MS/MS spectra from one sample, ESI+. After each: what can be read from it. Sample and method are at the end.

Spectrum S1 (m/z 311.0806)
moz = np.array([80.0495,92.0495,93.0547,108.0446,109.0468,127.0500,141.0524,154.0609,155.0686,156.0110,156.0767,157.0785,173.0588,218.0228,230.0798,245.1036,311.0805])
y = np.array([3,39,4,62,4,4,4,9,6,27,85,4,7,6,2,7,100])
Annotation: C12H14N4O4S, seen as [M+H]+. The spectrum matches Sulfadimethoxine, COc1cc(NS(=O)(=O)c2ccc(N)cc2)nc(OC)n1 (MSI level 2). Could also be Sulfadoxine (COc1ncnc(NS(=O)(=O)c2ccc(N)cc2)c1OC). Retention 7.0 min.
Peaks: m/z 311.0805 C12H15N4O4S+ (precursor); m/z 245.1036 C12H13N4O2+; m/z 218.0228 C6H8N3O4S+; m/z 156.0767 C6H10N3O2+; m/z 156.0110 C6H6NO2S+; m/z 154.0609 C6H8N3O2+; m/z 127.0500 C5H7N2O2+; m/z 108.0446 C6H6NO+; m/z 92.0495 C6H6N+; m/z 80.0495 C5H6N+

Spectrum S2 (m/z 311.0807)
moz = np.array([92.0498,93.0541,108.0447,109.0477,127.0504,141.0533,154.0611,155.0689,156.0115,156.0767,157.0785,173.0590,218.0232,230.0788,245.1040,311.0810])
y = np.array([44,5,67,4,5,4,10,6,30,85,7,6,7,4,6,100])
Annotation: Sulfadimethoxine, C12H14N4O4S, [M+H]+, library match (level 2). SMILES COc1cc(NS(=O)(=O)c2ccc(N)cc2)nc(OC)n1 Could also be Sulfadoxine (COc1ncnc(NS(=O)(=O)c2ccc(N)cc2)c1OC). Retention 7.0 min.
Peaks: m/z 311.0810 C12H15N4O4S+ (precursor); m/z 245.1040 C12H13N4O2+; m/z 218.0232 C6H8N3O4S+; m/z 156.0767 C6H10N3O2+; m/z 156.0115 C6H6NO2S+; m/z 154.0611 C6H8N3O2+; m/z 127.0504 C5H7N2O2+; m/z 108.0447 C6H6NO+; m/z 92.0498 C6H6N+

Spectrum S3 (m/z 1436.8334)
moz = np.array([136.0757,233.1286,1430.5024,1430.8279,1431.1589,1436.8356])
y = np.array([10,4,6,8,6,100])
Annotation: Unassigned. Retention 7.4 min.

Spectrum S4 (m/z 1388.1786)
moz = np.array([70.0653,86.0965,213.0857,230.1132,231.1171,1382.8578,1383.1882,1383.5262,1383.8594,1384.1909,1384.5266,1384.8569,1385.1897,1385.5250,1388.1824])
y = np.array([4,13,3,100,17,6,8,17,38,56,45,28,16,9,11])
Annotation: Unassigned. Retention 7.8 min.

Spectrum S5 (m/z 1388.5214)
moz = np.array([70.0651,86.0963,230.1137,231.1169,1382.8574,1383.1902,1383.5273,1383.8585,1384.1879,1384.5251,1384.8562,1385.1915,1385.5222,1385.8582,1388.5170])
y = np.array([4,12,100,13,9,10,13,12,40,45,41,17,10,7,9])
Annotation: Not annotated. Retention 7.9 min.

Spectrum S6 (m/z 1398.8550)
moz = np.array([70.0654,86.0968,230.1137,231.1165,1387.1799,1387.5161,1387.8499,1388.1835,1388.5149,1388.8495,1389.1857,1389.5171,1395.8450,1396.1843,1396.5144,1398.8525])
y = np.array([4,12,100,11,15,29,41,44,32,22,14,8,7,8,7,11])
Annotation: Unassigned. Retention 8.0 min.

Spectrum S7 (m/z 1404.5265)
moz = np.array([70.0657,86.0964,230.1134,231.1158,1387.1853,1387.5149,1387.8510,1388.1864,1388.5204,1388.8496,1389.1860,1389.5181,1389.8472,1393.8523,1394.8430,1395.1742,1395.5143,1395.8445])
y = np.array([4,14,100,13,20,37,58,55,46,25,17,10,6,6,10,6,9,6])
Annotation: Unassigned. Retention 8.0 min.

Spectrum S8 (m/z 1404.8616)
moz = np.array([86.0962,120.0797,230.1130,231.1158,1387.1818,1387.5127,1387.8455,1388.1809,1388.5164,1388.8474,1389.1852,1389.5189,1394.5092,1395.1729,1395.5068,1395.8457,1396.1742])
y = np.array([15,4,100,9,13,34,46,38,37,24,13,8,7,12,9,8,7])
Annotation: Unknown. Retention 8.7 min.

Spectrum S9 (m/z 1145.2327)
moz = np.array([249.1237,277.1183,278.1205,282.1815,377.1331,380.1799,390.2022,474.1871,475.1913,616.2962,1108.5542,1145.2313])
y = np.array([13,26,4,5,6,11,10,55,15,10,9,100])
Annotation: Unassigned. Retention 9.4 min.

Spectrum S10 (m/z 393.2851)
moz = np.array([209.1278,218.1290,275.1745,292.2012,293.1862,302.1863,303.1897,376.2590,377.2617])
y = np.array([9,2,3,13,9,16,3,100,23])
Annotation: The ion is C21H37N4O3+. Likely class: Benzene and substituted derivatives. Confidence 0.97. Retention 10.4 min.
Peaks: m/z 376.2590 C21H34N3O3+; m/z 293.1862 C16H25N2O3+; m/z 292.2012 C16H26N3O2+; m/z 209.1278 C11H17N2O2+

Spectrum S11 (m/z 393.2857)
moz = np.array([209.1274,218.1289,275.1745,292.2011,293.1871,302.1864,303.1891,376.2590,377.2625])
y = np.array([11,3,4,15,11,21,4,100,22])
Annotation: The ion is C21H37N4O3+. Likely class: Benzene and substituted derivatives. Confidence 0.97. Retention 10.4 min.
Peaks: m/z 376.2590 C21H34N3O3+; m/z 302.1864 C19H26O3+•; m/z 293.1871 C16H25N2O3+; m/z 292.2011 C16H26N3O2+; m/z 275.1745 C16H23N2O2+

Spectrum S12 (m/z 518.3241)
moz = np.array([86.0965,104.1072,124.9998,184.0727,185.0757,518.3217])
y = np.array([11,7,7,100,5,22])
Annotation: [M+H]+ of LPC 18:3, C26H48NO7P (rule-based lipid annotation). Retention 11.7 min.
Peaks: m/z 518.3217 C26H49NO7P+ (precursor); m/z 124.9998 C2H6O4P+; m/z 104.1072 C5H14NO+; m/z 86.0965 C5H12N+

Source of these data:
Source: Orbicella faveolata
Acquired on: impact II
Study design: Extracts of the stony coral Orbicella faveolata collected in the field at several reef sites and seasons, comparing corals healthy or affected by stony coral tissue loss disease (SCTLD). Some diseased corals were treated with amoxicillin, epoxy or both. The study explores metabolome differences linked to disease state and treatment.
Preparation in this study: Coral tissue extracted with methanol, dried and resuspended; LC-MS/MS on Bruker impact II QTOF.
Material: coral tissue extract
Treatment: amoxicillin and epoxy
Time: Winter
Health: healthy (SCTLD absent)
Setting: ECA
Dataset: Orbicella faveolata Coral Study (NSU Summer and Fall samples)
